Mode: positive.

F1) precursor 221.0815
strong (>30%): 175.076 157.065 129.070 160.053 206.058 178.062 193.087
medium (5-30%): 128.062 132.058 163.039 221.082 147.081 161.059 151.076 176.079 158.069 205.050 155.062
Composition C12H13O4+; not identified further. It comes off at 4.1 min.
Annotated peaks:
m/z 128.062 C10H8+•
m/z 129.070 C10H9+ (loss of C2H4O4)
m/z 132.058 C9H8O+•
m/z 147.081 C10H11O+ (loss of C2H2O3)
m/z 151.076 C9H11O2+ (loss of C3H2O2)
m/z 157.065 C11H9O+ (loss of CH2O2 + H2O)
m/z 160.053 C10H8O2+•
m/z 163.039 C9H7O3+ (loss of C3H6O)
m/z 175.076 C11H11O2+ (loss of CH2O2)
m/z 178.062 C10H10O3+•
m/z 193.087 C11H13O3+ (loss of CO)
m/z 205.050 C11H9O4+ (loss of CH4)
m/z 206.058 C11H10O4+•
m/z 221.082 C12H13O4+ (precursor)

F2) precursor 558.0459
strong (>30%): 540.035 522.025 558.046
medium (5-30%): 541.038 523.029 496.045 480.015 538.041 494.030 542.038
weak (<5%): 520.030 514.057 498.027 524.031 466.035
Level 4: C21H10F2N7O10+. It comes off at 4.1 min.
Annotated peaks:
m/z 514.057 C20H10F2N7O8+ (loss of CO2)
m/z 558.046 C21H10F2N7O10+ (precursor)

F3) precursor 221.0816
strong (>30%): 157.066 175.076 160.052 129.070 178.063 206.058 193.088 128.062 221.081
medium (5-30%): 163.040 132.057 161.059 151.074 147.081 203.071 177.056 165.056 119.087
Likely formula C12H12O4 ([M+H]+, ion C12H13O4+). It comes off at 4.1 min.
Annotated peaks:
m/z 119.087 C9H11+
m/z 128.062 C10H8+•
m/z 129.070 C10H9+ (loss of C2H4O4)
m/z 132.057 C9H8O+•
m/z 147.081 C10H11O+ (loss of C2H2O3)
m/z 157.066 C11H9O+ (loss of CH2O2 + H2O)
m/z 160.052 C10H8O2+•
m/z 163.040 C9H7O3+ (loss of C3H6O)
m/z 165.056 C9H9O3+ (loss of C3H4O)
m/z 175.076 C11H11O2+ (loss of CH2O2)
m/z 177.056 C10H9O3+ (loss of C2H4O)
m/z 178.063 C10H10O3+•
m/z 203.071 C12H11O3+ (loss of H2O)
m/z 206.058 C11H10O4+•
m/z 221.081 C12H13O4+ (precursor)

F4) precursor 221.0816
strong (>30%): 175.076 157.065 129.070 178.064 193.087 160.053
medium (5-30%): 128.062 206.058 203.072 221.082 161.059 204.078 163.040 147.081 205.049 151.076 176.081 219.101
Likely formula C12H12O4 ([M+H]+, ion C12H13O4+). It comes off at 4.2 min.
Annotated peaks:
m/z 128.062 C10H8+•
m/z 129.070 C10H9+ (loss of C2H4O4)
m/z 147.081 C10H11O+ (loss of C2H2O3)
m/z 151.076 C9H11O2+ (loss of C3H2O2)
m/z 157.065 C11H9O+ (loss of CH2O2 + H2O)
m/z 160.053 C10H8O2+•
m/z 161.059 C10H9O2+ (loss of C2H4O2)
m/z 163.040 C9H7O3+ (loss of C3H6O)
m/z 175.076 C11H11O2+ (loss of CH2O2)
m/z 178.064 C10H10O3+•
m/z 193.087 C11H13O3+ (loss of CO)
m/z 206.058 C11H10O4+•
m/z 221.082 C12H13O4+ (precursor)

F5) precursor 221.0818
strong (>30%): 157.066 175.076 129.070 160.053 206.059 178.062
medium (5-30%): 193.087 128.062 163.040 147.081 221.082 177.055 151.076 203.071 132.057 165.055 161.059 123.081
Composition C12H13O4+; not identified further. It comes off at 4.2 min.
Annotated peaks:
m/z 123.081 C8H11O+ (loss of C4H2O3)
m/z 128.062 C10H8+•
m/z 129.070 C10H9+ (loss of C2H4O4)
m/z 132.057 C9H8O+•
m/z 147.081 C10H11O+ (loss of C2H2O3)
m/z 151.076 C9H11O2+ (loss of C3H2O2)
m/z 157.066 C11H9O+ (loss of CH2O2 + H2O)
m/z 160.053 C10H8O2+•
m/z 163.040 C9H7O3+ (loss of C3H6O)
m/z 165.055 C9H9O3+ (loss of C3H4O)
m/z 175.076 C11H11O2+ (loss of CH2O2)
m/z 177.055 C10H9O3+ (loss of C2H4O)
m/z 178.062 C10H10O3+•
m/z 193.087 C11H13O3+ (loss of CO)
m/z 203.071 C12H11O3+ (loss of H2O)
m/z 206.059 C11H10O4+•
m/z 221.082 C12H13O4+ (precursor)

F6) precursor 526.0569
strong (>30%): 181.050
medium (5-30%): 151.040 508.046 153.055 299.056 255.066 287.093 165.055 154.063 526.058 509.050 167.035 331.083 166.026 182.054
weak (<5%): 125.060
C18H11F3N7O9+ fits the precursor and fragments; [M+H]+ of C18H10F3N7O9. Structure not assigned. It comes off at 4.2 min.
Annotated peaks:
m/z 165.055 C9H9O3+
m/z 508.046 C18H9F3N7O8+ (loss of H2O)
m/z 526.058 C18H11F3N7O9+ (precursor)

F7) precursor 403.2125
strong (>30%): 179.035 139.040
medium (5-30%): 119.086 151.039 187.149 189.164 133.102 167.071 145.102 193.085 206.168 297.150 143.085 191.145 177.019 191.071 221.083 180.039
Likely formula C23H30O6 ([M+H]+, ion C23H31O6+). It comes off at 4.2 min.
Annotated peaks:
m/z 119.086 C9H11+
m/z 133.102 C10H13+
m/z 139.040 C7H7O3+
m/z 143.085 C11H11+
m/z 145.102 C11H13+
m/z 151.039 C8H7O3+
m/z 167.071 C9H11O3+
m/z 177.019 C9H5O4+
m/z 179.035 C9H7O4+
m/z 187.149 C14H19+
m/z 189.164 C14H21+
m/z 191.071 C11H11O3+
m/z 191.145 C13H19O+
m/z 206.168 C14H22O+•
m/z 297.150 C19H21O3+
Possible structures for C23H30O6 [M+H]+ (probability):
CC1CCC2C(C)(C)C(O)C(O)CC2(C)C12Cc1c(O)cc(C=O)c(C=O)c1O2 (0.45)
CC1C(O)CC2C(C)(C)C(O)CCC2(C)C12Cc1c(O)cc(C=O)c(C=O)c1O2 (0.04)
Stachybotrane C, CC1CCC2C(C)(C)C(O)C(O)CC2(C)C12Cc1c(O)cc3c(c1O2)COC3=O (0.04)
other (0.47)

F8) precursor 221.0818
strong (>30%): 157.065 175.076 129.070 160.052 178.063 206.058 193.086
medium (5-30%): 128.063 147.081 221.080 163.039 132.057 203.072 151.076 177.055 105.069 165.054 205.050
Composition C12H13O4+; not identified further. It comes off at 4.2 min.
Annotated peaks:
m/z 105.069 C8H9+
m/z 128.063 C10H8+•
m/z 129.070 C10H9+ (loss of C2H4O4)
m/z 132.057 C9H8O+•
m/z 147.081 C10H11O+ (loss of C2H2O3)
m/z 151.076 C9H11O2+ (loss of C3H2O2)
m/z 157.065 C11H9O+ (loss of CH2O2 + H2O)
m/z 160.052 C10H8O2+•
m/z 163.039 C9H7O3+ (loss of C3H6O)
m/z 165.054 C9H9O3+ (loss of C3H4O)
m/z 175.076 C11H11O2+ (loss of CH2O2)
m/z 177.055 C10H9O3+ (loss of C2H4O)
m/z 178.063 C10H10O3+•
m/z 193.086 C11H13O3+ (loss of CO)
m/z 203.072 C12H11O3+ (loss of H2O)
m/z 205.050 C11H9O4+ (loss of CH4)
m/z 206.058 C11H10O4+•
m/z 221.080 C12H13O4+ (precursor)

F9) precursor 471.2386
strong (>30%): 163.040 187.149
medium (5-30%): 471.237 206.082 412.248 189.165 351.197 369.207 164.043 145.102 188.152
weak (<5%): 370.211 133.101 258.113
Composition C27H35O7+; not identified further. Class: Benzofurans. It comes off at 4.5 min.
Annotated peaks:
m/z 133.101 C10H13+
m/z 145.102 C11H13+
m/z 163.040 C9H7O3+
m/z 187.149 C14H19+
m/z 189.165 C14H21+
m/z 351.197 C23H27O3+
m/z 369.207 C23H29O4+
m/z 471.237 C27H35O7+ (precursor)

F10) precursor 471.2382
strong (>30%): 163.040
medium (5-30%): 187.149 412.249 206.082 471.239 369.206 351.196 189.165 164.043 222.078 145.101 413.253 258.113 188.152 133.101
Composition C27H35O7+; not identified further. It comes off at 4.5 min.
Annotated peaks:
m/z 133.101 C10H13+
m/z 145.101 C11H13+
m/z 163.040 C9H7O3+
m/z 187.149 C14H19+
m/z 189.165 C14H21+
m/z 351.196 C23H27O3+
m/z 369.206 C23H29O4+
m/z 471.239 C27H35O7+ (precursor)
Possible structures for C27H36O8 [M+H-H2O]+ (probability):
Stachybonoid D, CC(=O)OC1CC2(C)C(CCC(C)C23Cc2c(O)cc(CO)c(C=O)c2O3)C(C)(C)C1OC(C)=O (0.20)
CC(=O)OCc1cc(O)c2c(c1C=O)OC1(C2)C(C)CCC2C(C)(C)C(O)C(OC(C)=O)CC21C (in silico) (0.05)
other (0.75)

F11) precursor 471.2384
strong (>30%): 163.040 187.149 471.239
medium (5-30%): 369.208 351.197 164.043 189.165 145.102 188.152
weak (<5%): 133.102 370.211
Composition C27H35O7+; not identified further. Class: Benzofurans. It comes off at 4.5 min.
Annotated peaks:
m/z 133.102 C10H13+
m/z 145.102 C11H13+
m/z 163.040 C9H7O3+
m/z 187.149 C14H19+
m/z 189.165 C14H21+
m/z 351.197 C23H27O3+
m/z 369.208 C23H29O4+
m/z 471.239 C27H35O7+ (precursor)

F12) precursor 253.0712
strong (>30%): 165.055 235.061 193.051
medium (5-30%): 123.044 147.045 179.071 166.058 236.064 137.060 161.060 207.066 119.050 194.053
Likely formula C12H12O6 ([M+H]+, ion C12H13O6+). It comes off at 4.6 min.
Annotated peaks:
m/z 119.050 C8H7O+
m/z 137.060 C8H9O2+
m/z 147.045 C9H7O2+
m/z 161.060 C10H9O2+ (loss of C2H4O4)
m/z 165.055 C9H9O3+ (loss of C3H4O3)
m/z 179.071 C10H11O3+ (loss of C2H2O3)
m/z 193.051 C10H9O4+ (loss of C2H4O2)
m/z 207.066 C11H11O4+ (loss of CH2O2)
m/z 235.061 C12H11O5+ (loss of H2O)

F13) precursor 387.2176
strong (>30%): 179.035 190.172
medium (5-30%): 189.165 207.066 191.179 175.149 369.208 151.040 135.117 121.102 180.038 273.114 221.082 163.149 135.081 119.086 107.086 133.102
Likely formula C23H30O5 ([M+H]+, ion C23H31O5+). It comes off at 4.7 min.
Annotated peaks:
m/z 107.086 C8H11+
m/z 119.086 C9H11+
m/z 121.102 C9H13+
m/z 133.102 C10H13+
m/z 135.081 C9H11O+
m/z 135.117 C10H15+
m/z 151.040 C8H7O3+
m/z 163.149 C12H19+
m/z 175.149 C13H19+
m/z 179.035 C9H7O4+
m/z 189.165 C14H21+
m/z 190.172 C14H22+•
m/z 191.179 C14H23+
m/z 207.066 C11H11O4+
m/z 221.082 C12H13O4+
m/z 273.114 C16H17O4+
m/z 369.208 C23H29O4+ (loss of H2O)
Possible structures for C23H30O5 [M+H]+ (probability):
Stachybotrydial, CC1CCC2C(C)(C)C(O)CCC2(C)C12Cc1c(O)cc(C=O)c(C=O)c1O2 (0.23)
Stachybotrane A, CC1CCC2C(C)(C)C(O)CCC2(C)C12Cc1c(O)cc3c(c1O2)COC3=O (0.13)
Stachartin B, CC1CCC2C(C)(C)C(O)CCC2(C)C12Cc1c(O)cc3c(c1O2)C(=O)OC3 (0.11)
other (0.53)

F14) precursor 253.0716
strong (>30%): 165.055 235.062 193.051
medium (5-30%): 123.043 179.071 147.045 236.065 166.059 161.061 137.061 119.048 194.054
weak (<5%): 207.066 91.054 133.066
Likely formula C12H12O6 ([M+H]+, ion C12H13O6+). It comes off at 4.7 min.
Annotated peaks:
m/z 91.054 C7H7+
m/z 133.066 C9H9O+
m/z 147.045 C9H7O2+
m/z 165.055 C9H9O3+ (loss of C3H4O3)
m/z 179.071 C10H11O3+ (loss of C2H2O3)
m/z 193.051 C10H9O4+ (loss of C2H4O2)
m/z 207.066 C11H11O4+ (loss of CH2O2)
m/z 235.062 C12H11O5+ (loss of H2O)

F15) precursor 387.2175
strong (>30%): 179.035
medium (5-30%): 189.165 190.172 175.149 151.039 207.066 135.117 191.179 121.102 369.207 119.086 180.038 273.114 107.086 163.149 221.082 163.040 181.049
Likely formula C23H30O5 ([M+H]+, ion C23H31O5+). It comes off at 4.7 min.
Annotated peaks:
m/z 107.086 C8H11+
m/z 119.086 C9H11+
m/z 121.102 C9H13+
m/z 135.117 C10H15+
m/z 151.039 C8H7O3+
m/z 163.040 C9H7O3+
m/z 163.149 C12H19+
m/z 175.149 C13H19+
m/z 179.035 C9H7O4+
m/z 181.049 C9H9O4+
m/z 189.165 C14H21+
m/z 190.172 C14H22+•
m/z 191.179 C14H23+
m/z 207.066 C11H11O4+
m/z 221.082 C12H13O4+
m/z 273.114 C16H17O4+
m/z 369.207 C23H29O4+ (loss of H2O)
Possible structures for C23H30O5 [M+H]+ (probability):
Stachybotrydial, CC1CCC2C(C)(C)C(O)CCC2(C)C12Cc1c(O)cc(C=O)c(C=O)c1O2 (0.23)
Stachybotrane A, CC1CCC2C(C)(C)C(O)CCC2(C)C12Cc1c(O)cc3c(c1O2)COC3=O (0.13)
Stachartin B, CC1CCC2C(C)(C)C(O)CCC2(C)C12Cc1c(O)cc3c(c1O2)C(=O)OC3 (0.11)
other (0.53)

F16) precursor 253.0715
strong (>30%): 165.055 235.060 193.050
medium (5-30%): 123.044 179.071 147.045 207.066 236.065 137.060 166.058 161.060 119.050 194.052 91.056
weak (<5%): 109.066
Likely formula C12H12O6 ([M+H]+, ion C12H13O6+). It comes off at 4.7 min.
Annotated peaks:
m/z 109.066 C7H9O+
m/z 119.050 C8H7O+
m/z 137.060 C8H9O2+
m/z 147.045 C9H7O2+
m/z 161.060 C10H9O2+ (loss of C2H4O4)
m/z 165.055 C9H9O3+ (loss of C3H4O3)
m/z 179.071 C10H11O3+ (loss of C2H2O3)
m/z 193.050 C10H9O4+ (loss of C2H4O2)
m/z 207.066 C11H11O4+ (loss of CH2O2)
m/z 235.060 C12H11O5+ (loss of H2O)

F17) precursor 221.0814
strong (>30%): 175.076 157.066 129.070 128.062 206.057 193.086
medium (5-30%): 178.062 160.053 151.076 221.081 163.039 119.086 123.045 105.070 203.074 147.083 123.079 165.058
Composition C12H13O4+; not identified further. It comes off at 4.8 min.
Annotated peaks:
m/z 105.070 C8H9+
m/z 119.086 C9H11+
m/z 128.062 C10H8+•
m/z 129.070 C10H9+ (loss of C2H4O4)
m/z 151.076 C9H11O2+ (loss of C3H2O2)
m/z 157.066 C11H9O+ (loss of CH2O2 + H2O)
m/z 160.053 C10H8O2+•
m/z 163.039 C9H7O3+ (loss of C3H6O)
m/z 175.076 C11H11O2+ (loss of CH2O2)
m/z 193.086 C11H13O3+ (loss of CO)
m/z 221.081 C12H13O4+ (precursor)

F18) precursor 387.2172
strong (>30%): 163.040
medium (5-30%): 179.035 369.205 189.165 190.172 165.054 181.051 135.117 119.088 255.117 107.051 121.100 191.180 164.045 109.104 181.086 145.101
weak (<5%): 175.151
Composition C23H31O5+; not identified further. It comes off at 4.8 min.
Annotated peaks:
m/z 135.117 C10H15+
m/z 145.101 C11H13+
m/z 163.040 C9H7O3+
m/z 179.035 C9H7O4+
m/z 181.051 C9H9O4+
m/z 181.086 C10H13O3+
m/z 190.172 C14H22+•
m/z 191.180 C14H23+
m/z 255.117 C20H15+

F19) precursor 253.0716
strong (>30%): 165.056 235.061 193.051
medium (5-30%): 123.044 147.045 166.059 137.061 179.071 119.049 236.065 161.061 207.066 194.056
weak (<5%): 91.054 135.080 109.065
Likely formula C12H12O6 ([M+H]+, ion C12H13O6+). It comes off at 4.8 min.
Annotated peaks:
m/z 91.054 C7H7+
m/z 109.065 C7H9O+
m/z 119.049 C8H7O+
m/z 135.080 C9H11O+
m/z 147.045 C9H7O2+
m/z 161.061 C10H9O2+ (loss of C2H4O4)
m/z 165.056 C9H9O3+ (loss of C3H4O3)
m/z 179.071 C10H11O3+ (loss of C2H2O3)
m/z 193.051 C10H9O4+ (loss of C2H4O2)
m/z 207.066 C11H11O4+ (loss of CH2O2)
m/z 235.061 C12H11O5+ (loss of H2O)

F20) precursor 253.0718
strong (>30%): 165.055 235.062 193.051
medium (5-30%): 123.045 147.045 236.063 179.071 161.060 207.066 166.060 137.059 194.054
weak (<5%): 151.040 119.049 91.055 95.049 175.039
Likely formula C12H12O6 ([M+H]+, ion C12H13O6+). It comes off at 4.9 min.
Annotated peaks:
m/z 91.055 C7H7+
m/z 95.049 C6H7O+
m/z 119.049 C8H7O+
m/z 147.045 C9H7O2+
m/z 151.040 C8H7O3+
m/z 161.060 C10H9O2+ (loss of C2H4O4)
m/z 165.055 C9H9O3+ (loss of C3H4O3)
m/z 175.039 C10H7O3+ (loss of C2H6O3)
m/z 179.071 C10H11O3+ (loss of C2H2O3)
m/z 193.051 C10H9O4+ (loss of C2H4O2)
m/z 207.066 C11H11O4+ (loss of CH2O2)

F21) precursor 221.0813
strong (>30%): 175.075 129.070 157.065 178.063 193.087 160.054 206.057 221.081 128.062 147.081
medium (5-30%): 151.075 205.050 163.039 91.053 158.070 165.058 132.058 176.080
Likely formula C12H12O4 ([M+H]+, ion C12H13O4+). It comes off at 4.9 min.
Annotated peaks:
m/z 128.062 C10H8+•
m/z 129.070 C10H9+ (loss of C2H4O4)
m/z 132.058 C9H8O+•
m/z 147.081 C10H11O+ (loss of C2H2O3)
m/z 151.075 C9H11O2+ (loss of C3H2O2)
m/z 157.065 C11H9O+ (loss of CH2O2 + H2O)
m/z 163.039 C9H7O3+ (loss of C3H6O)
m/z 175.075 C11H11O2+ (loss of CH2O2)
m/z 178.063 C10H10O3+•
m/z 193.087 C11H13O3+ (loss of CO)
m/z 205.050 C11H9O4+ (loss of CH4)
m/z 221.081 C12H13O4+ (precursor)

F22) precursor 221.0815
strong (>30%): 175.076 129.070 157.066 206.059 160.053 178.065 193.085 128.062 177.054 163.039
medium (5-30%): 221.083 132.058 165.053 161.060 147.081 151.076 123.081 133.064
Likely formula C12H12O4 ([M+H]+, ion C12H13O4+). It comes off at 4.9 min.
Annotated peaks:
m/z 123.081 C8H11O+ (loss of C4H2O3)
m/z 128.062 C10H8+•
m/z 129.070 C10H9+ (loss of C2H4O4)
m/z 132.058 C9H8O+•
m/z 147.081 C10H11O+ (loss of C2H2O3)
m/z 151.076 C9H11O2+ (loss of C3H2O2)
m/z 157.066 C11H9O+ (loss of CH2O2 + H2O)
m/z 160.053 C10H8O2+•
m/z 161.060 C10H9O2+ (loss of C2H4O2)
m/z 163.039 C9H7O3+ (loss of C3H6O)
m/z 175.076 C11H11O2+ (loss of CH2O2)
m/z 177.054 C10H9O3+ (loss of C2H4O)
m/z 221.083 C12H13O4+ (precursor)

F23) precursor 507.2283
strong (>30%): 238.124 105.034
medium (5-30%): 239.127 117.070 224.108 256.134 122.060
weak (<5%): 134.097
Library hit: Asperphenamate; C32H30N2O4; [M+H]+; O=C(NC(COC(=O)C(Cc1ccccc1)NC(=O)c1ccccc1)Cc1ccccc1)c1ccccc1. A positional isomer or stereoisomer could give the same spectrum. Compound class: Organic acids and derivatives > Carboxylic acids and derivatives. It comes off at 5.0 min.
Annotated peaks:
m/z 105.034 C7H5O+ benzoyl
m/z 117.070 C9H9+
m/z 122.060 C7H8NO+ (*NC(=O)c1ccccc1)
m/z 134.097 C9H12N+
m/z 224.108 C15H14NO+ (*C(Cc1ccccc1)NC(=O)c1ccccc1)
m/z 238.124 C16H16NO+ (*CC(Cc1ccccc1)NC(=O)c1ccccc1)
m/z 256.134 C16H18NO2+

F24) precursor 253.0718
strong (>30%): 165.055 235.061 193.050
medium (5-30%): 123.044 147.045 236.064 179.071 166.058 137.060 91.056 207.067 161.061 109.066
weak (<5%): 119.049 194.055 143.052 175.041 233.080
Likely formula C12H12O6 ([M+H]+, ion C12H13O6+). It comes off at 5.0 min.
Annotated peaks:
m/z 109.066 C7H9O+
m/z 119.049 C8H7O+
m/z 137.060 C8H9O2+
m/z 147.045 C9H7O2+
m/z 161.061 C10H9O2+ (loss of C2H4O4)
m/z 165.055 C9H9O3+ (loss of C3H4O3)
m/z 179.071 C10H11O3+ (loss of C2H2O3)
m/z 193.050 C10H9O4+ (loss of C2H4O2)
m/z 207.067 C11H11O4+ (loss of CH2O2)
m/z 235.061 C12H11O5+ (loss of H2O)

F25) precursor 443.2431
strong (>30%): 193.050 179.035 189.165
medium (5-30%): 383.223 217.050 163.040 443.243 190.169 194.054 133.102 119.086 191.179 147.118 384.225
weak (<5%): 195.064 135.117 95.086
Composition C26H35O6+; not identified further. It comes off at 5.1 min.
Annotated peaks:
m/z 95.086 C7H11+
m/z 119.086 C9H11+
m/z 133.102 C10H13+
m/z 135.117 C10H15+
m/z 147.118 C11H15+
m/z 163.040 C9H7O3+
m/z 179.035 C9H7O4+
m/z 189.165 C14H21+
m/z 191.179 C14H23+
m/z 193.050 C10H9O4+
m/z 217.050 C12H9O4+
m/z 383.223 C24H31O4+ (loss of C2H4O2)
m/z 443.243 C26H35O6+ (precursor)

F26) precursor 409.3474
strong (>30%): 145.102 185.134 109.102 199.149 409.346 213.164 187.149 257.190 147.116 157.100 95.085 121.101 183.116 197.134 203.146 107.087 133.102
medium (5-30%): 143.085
Composition C29H45O+; not identified further. It comes off at 5.1 min.
Annotated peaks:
m/z 95.085 C7H11+
m/z 107.087 C8H11+
m/z 109.102 C8H13+
m/z 133.102 C10H13+
m/z 145.102 C11H13+
m/z 147.116 C11H15+
m/z 187.149 C14H19+
m/z 199.149 C15H19+
m/z 213.164 C16H21+
m/z 257.190 C18H25O+
m/z 409.346 C29H45O+ (precursor)

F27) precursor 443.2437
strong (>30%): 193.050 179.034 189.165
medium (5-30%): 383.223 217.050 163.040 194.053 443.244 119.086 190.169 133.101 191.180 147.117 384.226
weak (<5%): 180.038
Composition C26H35O6+; not identified further. It comes off at 5.1 min.
Annotated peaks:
m/z 119.086 C9H11+
m/z 133.101 C10H13+
m/z 147.117 C11H15+
m/z 163.040 C9H7O3+
m/z 179.034 C9H7O4+
m/z 189.165 C14H21+
m/z 191.180 C14H23+
m/z 193.050 C10H9O4+
m/z 217.050 C12H9O4+
m/z 383.223 C24H31O4+ (loss of C2H4O2)
m/z 443.244 C26H35O6+ (precursor)

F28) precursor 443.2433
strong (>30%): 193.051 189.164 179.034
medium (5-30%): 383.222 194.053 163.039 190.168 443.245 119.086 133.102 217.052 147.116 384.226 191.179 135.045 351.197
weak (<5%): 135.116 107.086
Composition C26H35O6+; not identified further. It comes off at 5.1 min.
Annotated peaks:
m/z 107.086 C8H11+
m/z 119.086 C9H11+
m/z 133.102 C10H13+
m/z 135.045 C8H7O2+
m/z 163.039 C9H7O3+
m/z 179.034 C9H7O4+
m/z 189.164 C14H21+
m/z 193.051 C10H9O4+
m/z 351.197 C23H27O3+ (loss of C3H8O3)
m/z 383.222 C24H31O4+ (loss of C2H4O2)
m/z 443.245 C26H35O6+ (precursor)

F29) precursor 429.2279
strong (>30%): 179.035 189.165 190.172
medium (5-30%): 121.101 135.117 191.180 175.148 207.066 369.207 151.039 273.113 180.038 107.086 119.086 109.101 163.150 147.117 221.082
[M+H]+ of C25H32O6; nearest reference CC(=O)OC1CCC2(C)C(CCC(C)C23Cc2c(O)cc4c(c2O3)COC4=O)C1(C)C, or a close isomer. It comes off at 5.1 min.
Annotated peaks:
m/z 107.086 C8H11+
m/z 109.101 C8H13+
m/z 119.086 C9H11+
m/z 121.101 C9H13+
m/z 135.117 C10H15+
m/z 147.117 C11H15+
m/z 151.039 C8H7O3+
m/z 163.150 C12H19+
m/z 175.148 C13H19+
m/z 179.035 C9H7O4+
m/z 189.165 C14H21+
m/z 190.172 C14H22+•
m/z 191.180 C14H23+
m/z 207.066 C11H11O4+
m/z 221.082 C12H13O4+
m/z 273.113 C16H17O4+
m/z 369.207 C23H29O4+ (loss of C2H4O2)

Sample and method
Source: Acremonium psammosporum
MS platform: impact HD
Preparation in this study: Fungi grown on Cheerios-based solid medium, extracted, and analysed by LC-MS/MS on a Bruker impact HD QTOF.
Medium: Cheerios-based medium
Material: fungal culture extract
Project: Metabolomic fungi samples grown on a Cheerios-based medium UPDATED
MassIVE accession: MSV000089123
